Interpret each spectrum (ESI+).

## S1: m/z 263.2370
81.0695 (90) = C6H9+
83.0852 (12) = C6H11+
91.0538 (19) = C7H7+
93.0694 (31) = C7H9+
95.0851 (100) = C7H11+
97.0644 (11) = C6H9O+
97.1010 (9) = C7H13+
105.0693 (17) = C8H9+
107.0850 (20) = C8H11+
109.1007 (52) = C8H13+
111.0799 (9) = C7H11O+
119.0850 (22) = C9H11+
121.1007 (19) = C9H13+
123.1164 (18) = C9H15+
133.1007 (26) = C10H13+
135.1164 (11) = C10H15+
137.1316 (7) = C10H17+
147.1164 (19) = C11H15+
161.1321 (18) = C12H17+
163.1479 (8) = C12H19+
175.1486 (8)
245.2272 (9)
Result: The ion is C18H31O+. Class: Fatty Acyls. Retention time: 15.6 min.

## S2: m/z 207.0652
91.0538 (100) = C7H7+ benzyl/tropylium
107.0486 (4) = C7H7O+
115.9637 (11)
116.9712 (8)
117.0332 (3) = C8H5O+ (C3H6O3 lost)
118.0405 (4)
119.0487 (86) = C8H7O+ (C3H4O3 lost)
129.0335 (4) = C9H5O+ (C2H6O3 lost)
132.0203 (12)
135.0437 (9) = C8H7O2+ (C3H4O2 lost)
136.0516 (5)
137.0838 (3)
146.0363 (4)
147.0437 (62) = C9H7O2+ coumaroyl acylium
149.0232 (17) = C8H5O3+ (C3H6O lost)
157.0393 (11)
163.0389 (3) = C9H7O3+ caffeoyl acylium
164.0465 (8)
175.0386 (9) = C10H7O3+ (CH4O lost)
179.0698 (10) = C10H11O3+ (CO lost)
192.0408 (5)
Result: Level 2: Sinapic acid | C11H12O5 | [M+H-H2O]+ | COc1cc(C=CC(=O)O)cc(OC)c1O Isomers are not excluded. (Cinnamic acids and derivatives). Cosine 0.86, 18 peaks. Retention time: 11.9 min.

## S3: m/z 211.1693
81.0695 (26) = C6H9+
83.0488 (8) = C5H7O+
83.0852 (6) = C6H11+
91.0539 (6) = C7H7+
93.0695 (15) = C7H9+
95.0852 (39) = C7H11+
105.0695 (9) = C8H9+
107.0852 (35) = C8H11+
109.0645 (14) = C7H9O+
109.1009 (100) = C8H13+
111.0802 (4) = C7H11O+
119.0852 (25)
121.1009 (13) = C9H13+ (C4H10O2 lost)
123.0802 (17) = C8H11O+ (C5H12O lost)
123.1166 (12) = C9H15+ (C4H8O2 lost)
133.1010 (23) = C10H13+ (C3H10O2 lost)
135.1167 (52) = C10H15+ (C3H8O2 lost)
137.0959 (13) = C9H13O+ (C4H10O lost)
149.1324 (4) = C11H17+ (C2H6O2 lost)
151.1117 (17) = C10H15O+ (C3H8O lost)
151.1481 (7) = C11H19+ (C2H4O2 lost)
175.1483 (5) = C13H19+ (2 H2O lost)
Result: The ion is C13H23O2+. Retention time: 9.7 min.

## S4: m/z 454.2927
81.0695 (3)
83.0853 (5) = C6H11+
85.1006 (7) = C6H13+
93.9239 (2)
95.0850 (8) = C7H11+
109.1007 (7) = C8H13+
123.1160 (3)
137.1319 (2)
162.2005 (2)
239.2365 (5) = C16H31O+
257.2472 (11) = C16H33O2+
276.2039 (3)
282.2793 (7)
313.2736 (100) = C19H37O3+
Result: Fragments are those of a lysophosphatidylethanolamine. Mass fits LPE 16:0, C21H44NO7P, as [M+H]+. Retention time: 15.2 min.

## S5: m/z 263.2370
81.0695 (88) = C6H9+
83.0850 (13) = C6H11+
91.0538 (18) = C7H7+
93.0694 (26) = C7H9+
95.0851 (100) = C7H11+
97.0643 (9) = C6H9O+
99.0800 (6) = C6H11O+
105.0694 (16) = C8H9+
107.0850 (17) = C8H11+
109.1007 (54) = C8H13+
111.0799 (8) = C7H11O+
119.0850 (20) = C9H11+
121.1006 (24) = C9H13+
123.1164 (17) = C9H15+
133.1007 (27) = C10H13+
135.1163 (15) = C10H15+
147.1165 (16) = C11H15+
149.1322 (7) = C11H17+
161.1320 (16) = C12H17+
163.1474 (7) = C12H19+
175.1479 (8) = C13H19+ (C5H12O lost)
245.2260 (9) = C18H29+ (H2O lost)
Result: The ion is C18H31O+. Class: Fatty Acyls. Retention time: 14.5 min.

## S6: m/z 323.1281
133.0643 (10) = C9H9O+
137.0593 (64) = C8H9O2+
161.0594 (57) = C10H9O2+
199.0750 (28) = C13H11O2+
202.0778 (8)
203.0852 (46) = C16H11+
220.0881 (12) = C16H12O+•
231.0802 (100) = C17H11O+ (C3H8O3 lost)
232.0879 (15) = C17H12O+•
235.1112 (7) = C17H15O+ (C3H4O3 lost)
248.0828 (47) = C17H12O2+•
258.0675 (8)
259.0753 (74) = C18H11O2+ (C2H8O2 lost)
260.0829 (51) = C18H12O2+•
261.0904 (8) = C18H13O2+ (C2H6O2 lost)
263.1065 (66) = C18H15O2+ (C2H4O2 lost)
276.0781 (51) = C18H12O3+•
277.0861 (24)
291.1015 (73) = C19H15O3+ (CH4O lost)
292.1093 (14) = C19H16O3+•
293.0810 (15)
308.1045 (12)
Result: The ion is C20H19O4+. Retention time: 9.9 min.

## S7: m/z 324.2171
81.0696 (5) = C6H9+
86.0960 (100) = C5H12N+
91.0537 (7) = C7H7+
93.0693 (14) = C7H9+
95.0483 (3) = C6H7O+
105.0694 (13) = C8H9+
107.0850 (4) = C8H11+
109.0643 (8) = C7H9O+
111.0799 (5) = C7H11O+
119.0854 (4) = C9H11+
128.1067 (5) = C7H14NO+
131.0851 (5) = C10H11+
132.1014 (31) = C6H14NO2+
133.1007 (38) = C10H13+
147.1164 (33) = C11H15+
151.0748 (7)
151.1114 (55) = C10H15O+
165.1269 (5) = C11H17O+
175.1111 (7) = C12H15O+
193.1220 (7) = C12H17O2+
260.2010 (5) = C17H26NO+ (CH2O2 + H2O lost)
278.2111 (9) = C17H28NO2+ (CH2O2 lost)
Result: C18H29NO4, seen as [M+H]+. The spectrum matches JA-L-Ile, CCC=CCC1C(=O)CCC1CC(=O)NC(C(=O)O)C(C)CC (MSI level 2). A positional isomer or stereoisomer could give the same spectrum. Class: Organic acids and derivatives > Carboxylic acids and derivatives. Retention time: 13.0 min.

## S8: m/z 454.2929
85.1008 (2)
95.0850 (3)
155.0096 (5) = C3H8O5P+
239.2374 (2)
282.2790 (15) = C18H36NO+
313.2734 (100) = C19H37O3+
Result: Level 3: LPE 16:0 | C21H44NO7P | [M+H]+. Branching and the place of the chain on the backbone are not determined. Retention time: 15.6 min.

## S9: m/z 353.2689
81.0695 (100) = C6H9+
93.0695 (66) = C7H9+
95.0850 (89) = C7H11+
105.0695 (19) = C8H9+
107.0850 (65) = C8H11+
109.1008 (64) = C8H13+
119.0852 (24) = C9H11+
121.1006 (66) = C9H13+
123.1163 (33) = C9H15+
131.0852 (45) = C10H11+
133.1007 (22) = C10H13+
135.1163 (61) = C10H15+
145.1006 (30) = C11H13+
147.1165 (34) = C11H15+
149.1320 (46) = C11H17+
159.1163 (36) = C12H15+
161.1320 (21) = C12H17+
163.1476 (35) = C12H19+
173.1324 (37) = C13H17+
187.1482 (18) = C14H19+
243.2105 (28) = C18H27+
261.2213 (53) = C18H29O+ (C3H8O3 lost)
Result: [M+H]+ of MG 18:3, C21H36O4. Retention time: 13.8 min.

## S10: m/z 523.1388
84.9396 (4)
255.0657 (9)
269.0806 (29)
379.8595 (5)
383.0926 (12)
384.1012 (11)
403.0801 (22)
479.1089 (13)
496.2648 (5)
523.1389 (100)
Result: Unknown. Retention time: 11.1 min.

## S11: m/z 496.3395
86.0958 (7) = C5H12N+
92.9463 (2)
104.1065 (32) = C5H14NO+
124.9196 (3)
124.9997 (4) = C2H6O4P+
184.0731 (100) = C5H15NO4P+
285.8767 (2)
313.2749 (5)
491.0743 (3)
Result: [M+H]+ of LPC 16:0, C24H50NO7P (rule-based lipid annotation). The spectrum gives chain length, not branching or attachment site. Retention time: 16.6 min.

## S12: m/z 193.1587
81.0694 (42) = C6H9+
83.0487 (25) = C5H7O+
91.0538 (29) = C7H7+
93.0695 (43) = C7H9+
95.0851 (81) = C7H11+ (C6H10O lost)
105.0694 (60) = C8H9+ (C5H12O lost)
107.0850 (88) = C8H11+ (C5H10O lost)
109.0643 (29) = C7H9O+ (C6H12 lost)
109.1007 (92) = C8H13+ (C5H8O lost)
111.0799 (14) = C7H11O+ (C6H10 lost)
119.0850 (100) = C9H11+ (C4H10O lost)
121.1007 (45) = C9H13+ (C4H8O lost)
123.0800 (83) = C8H11O+ (C5H10 lost)
123.1163 (21) = C9H15+ (C4H6O lost)
133.1007 (97) = C10H13+ (C3H8O lost)
135.1163 (80) = C10H15+ (C3H6O lost)
137.0956 (48) = C9H13O+ (C4H8 lost)
147.1164 (13) = C11H15+ (C2H6O lost)
149.1320 (27) = C11H17+ (C2H4O lost)
151.1113 (19) = C10H15O+ (C3H6 lost)
175.1477 (27) = C13H19+ (H2O lost)
193.1587 (20) = precursor
Result: The ion is C13H21O+. Retention time: 9.8 min.

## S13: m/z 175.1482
81.0695 (11) = C6H9+ (C7H10 lost)
91.0538 (18) = C7H7+ (C6H12 lost)
93.0695 (5) = C7H9+ (C6H10 lost)
95.0486 (2)
95.0852 (6) = C7H11+ (C6H8 lost)
105.0694 (37) = C8H9+ (C5H10 lost)
107.0850 (8) = C8H11+ (C5H8 lost)
115.0538 (2)
117.0695 (9) = C9H9+ (C4H10 lost)
119.0850 (87) = C9H11+ (C4H8 lost)
121.1009 (3)
131.0851 (14) = C10H11+ (C3H8 lost)
132.0562 (2)
133.1007 (100) = C10H13+ (C3H6 lost)
145.1007 (20) = C11H13+ (C2H6 lost)
146.1088 (4)
147.1164 (12) = C11H15+ (C2H4 lost)
160.1243 (10)
173.1321 (4)
175.1478 (19) = precursor
Result: The ion is C13H19+. Retention time: 9.7 min.

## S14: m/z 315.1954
131.0849 (3) = C10H11+
145.0638 (5) = C10H9O+
147.0800 (4) = C10H11O+
171.0800 (6) = C12H11O+
187.1114 (100) = C13H15O+
199.1115 (17) = C14H15O+
209.1318 (7) = C16H17+
213.1271 (12) = C15H17O+
227.1425 (9) = C16H19O+ (C4H8O2 lost)
269.1896 (5) = C19H25O+ (CH2O2 lost)
315.1966 (3) = precursor
Result: 1,4a-dimethyl-9-oxo-7-propan-2-yl-3,4,10,10a-tetrahydro-2H-phenanthrene-1-carboxylic acid, C20H26O3, [M+H]+, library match (level 2). SMILES CC(C)c1ccc2c(c1)C(=O)CC1C(C)(C(=O)O)CCCC21C Stereochemistry is not determined. (Prenol lipids). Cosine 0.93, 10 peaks. Retention time: 15.4 min.

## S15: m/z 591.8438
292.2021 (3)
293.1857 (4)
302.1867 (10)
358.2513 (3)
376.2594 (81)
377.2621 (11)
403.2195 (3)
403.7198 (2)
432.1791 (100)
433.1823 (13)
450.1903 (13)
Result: Not annotated. Retention time: 14.3 min.

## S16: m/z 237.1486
81.0697 (5) = C6H9+
91.0541 (8) = C7H7+
93.0695 (6) = C7H9+
95.0850 (6) = C7H11+
105.0693 (24) = C8H9+
107.0850 (11) = C8H11+
117.0694 (9) = C9H9+
119.0850 (37) = C9H11+
121.0642 (8) = C8H9O+
121.1002 (5) = C9H13+
131.0487 (10)
131.0850 (14) = C10H11+
133.1007 (13) = C10H13+
145.0644 (4)
145.1004 (10) = C11H13+ (C3H8O3 lost)
147.1164 (100) = C11H15+ (C3H6O3 lost)
149.0594 (26) = C9H9O2+ (C5H12O lost)
149.1321 (12) = C11H17+ (C3H4O3 lost)
159.1166 (29) = C12H15+ (C2H6O3 lost)
163.0751 (5) = C10H11O2+ (C4H10O lost)
173.1319 (22) = C13H17+ (CH2O2 + H2O lost)
201.1270 (10) = C14H17O+ (2 H2O lost)
Result: Ion C14H21O3+, likely [M+H]+ of C14H20O3; structure open. Retention time: 10.8 min.

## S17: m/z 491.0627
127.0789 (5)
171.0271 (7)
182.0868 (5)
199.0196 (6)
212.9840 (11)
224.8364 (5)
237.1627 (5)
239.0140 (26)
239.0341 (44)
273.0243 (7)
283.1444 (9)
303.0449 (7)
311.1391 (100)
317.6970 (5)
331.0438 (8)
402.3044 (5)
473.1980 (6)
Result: Unassigned. Retention time: 11.1 min.

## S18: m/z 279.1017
122.1129 (5)
190.0776 (9)
191.0852 (44) = C15H11+ (C3H4O3 lost)
218.0723 (14) = C16H10O+•
219.0800 (68) = C16H11O+ (C2H4O2 lost)
236.0827 (17) = C16H12O2+•
247.0754 (13) = C17H11O2+ (CH4O lost)
251.1066 (100) = C17H15O2+ (CO lost)
Result: The ion is C18H15O3+. Retention time: 9.9 min.

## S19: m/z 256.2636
83.0850 (2) = C6H11+
85.1008 (2) = C6H13+
86.0595 (2) = C4H8NO+
88.0752 (29) = C4H10NO+
95.0850 (2)
97.1007 (1) = C7H13+
100.0755 (2) = C5H10NO+
102.0908 (22) = C5H12NO+
116.1065 (7) = C6H14NO+
130.1223 (3) = C7H16NO+
135.1173 (1)
144.1376 (1) = C8H18NO+
158.1533 (2) = C9H20NO+ (C7H14 lost)
172.1690 (2) = C10H22NO+ (C6H12 lost)
186.1842 (1) = C11H24NO+ (C5H10 lost)
200.1999 (1)
216.1157 (1)
243.7960 (1)
256.2634 (100) = precursor
Result: Level 3: C16H33NO | [M+H]+ | Palmitamide or isomer | CCCCCCCCCCCCCCCC(N)=O Branching and double-bond position are not determined by this spectrum. Belongs to Lipids and lipid-like molecules > Fatty Acyls. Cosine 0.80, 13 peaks. Retention time: 16.4 min.

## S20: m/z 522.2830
81.0696 (7) = C6H9+
83.0858 (7) = C6H11+
95.0851 (8) = C7H11+
104.1066 (25) = C5H14NO+
109.1011 (9) = C8H13+
123.1166 (11) = C9H15+
184.0730 (100) = C5H15NO4P+
191.1598 (7)
211.2236 (7)
281.2223 (5) = C14H34O3P+
337.2740 (75)
449.4064 (13)
Result: Ion C24H45NO9P+, likely [M+H]+ of C24H44NO9P; structure open. Class: Glycerophospholipids. Retention time: 16.7 min.

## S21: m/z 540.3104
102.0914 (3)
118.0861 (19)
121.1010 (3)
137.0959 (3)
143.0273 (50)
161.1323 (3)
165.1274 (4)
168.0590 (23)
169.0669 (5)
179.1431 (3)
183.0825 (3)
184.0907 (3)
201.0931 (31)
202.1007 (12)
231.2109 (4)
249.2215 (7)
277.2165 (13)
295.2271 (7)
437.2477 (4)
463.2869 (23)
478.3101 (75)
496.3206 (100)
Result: No confident match or formula. Retention time: 11.5 min.

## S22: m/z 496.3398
86.0959 (6) = C5H12N+
104.1065 (22) = C5H14NO+
124.9994 (3)
184.0732 (100) = C5H15NO4P+
313.2732 (7) = C19H37O3+
Result: LPC 16:0, C24H50NO7P, [M+H]+; lysophosphatidylcholine by its class-specific fragments. Branching and the place of the chain on the backbone are not determined. Retention time: 15.9 min.

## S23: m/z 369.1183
81.0331 (5) = C5H5O+
91.0542 (4)
119.0485 (11) = C8H7O+
147.0435 (26) = C9H7O2+
175.0385 (100) = C10H7O3+
179.0697 (4)
207.0437 (7)
207.0649 (89) = C11H11O4+
Result: The ion is C17H21O9+. Class: Cinnamic acids and derivatives. Retention time: 10.7 min.

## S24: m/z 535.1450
135.0804 (3)
153.0182 (45) = C7H5O4+
161.0598 (8) = C10H9O2+
171.0287 (29) = C7H7O5+
179.0340 (4) = C9H7O4+
287.0914 (100) = C16H15O5+
287.1286 (2)
Result: The ion is C25H27O13+. Class: Flavonoids. Retention time: 11.4 min.

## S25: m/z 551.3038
95.0851 (26) = C7H11+
109.1007 (25) = C8H13+
111.0800 (70)
119.0851 (22) = C9H11+
121.1007 (22) = C9H13+
133.1007 (18) = C10H13+
145.1008 (41) = C11H13+
147.1165 (28) = C11H15+
149.1322 (35) = C11H17+
159.1166 (36) = C12H15+
161.1322 (44) = C12H17+
163.1478 (21) = C12H19+
173.1322 (43) = C13H17+
175.1479 (36) = C13H19+
177.1634 (19) = C13H21+
187.1480 (70) = C14H19+
189.1636 (51) = C14H21+
199.1479 (24) = C15H19+
201.1636 (100) = C15H21+
203.1795 (33) = C15H23+
215.1790 (22) = C16H23+
299.1317 (21)
Result: Level 3: related to the [M+H]+ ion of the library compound, C=C(C)C1CCC2(C(=O)O)CCC3(C)C(CCC4C5(C)CCC(=O)C(C)(C)C5C(O)CC43C)C12, with +O3S (+79.9568 Da). So [M+H]+ of C30H46O7S. The scaffold is a hypothesis. Retention time: 10.9 min.

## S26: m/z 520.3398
86.0959 (3)
104.1065 (23) = C5H14NO+
184.0731 (100) = C5H15NO4P+
335.2606 (2)
337.2754 (3)
Result: Level 3: LPC 18:2 | C26H50NO7P | [M+H]+. Double-bond position and branching are not determined. Retention time: 15.3 min.

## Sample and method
Organism: Sorghum bicolor
MS platform: Orbitrap Fusion
Material: root
Method: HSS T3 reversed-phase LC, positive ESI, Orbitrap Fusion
Strain: accession PI56
Study: Sorghum Root Metabolomics
Keywords: Sorghum, root, plant
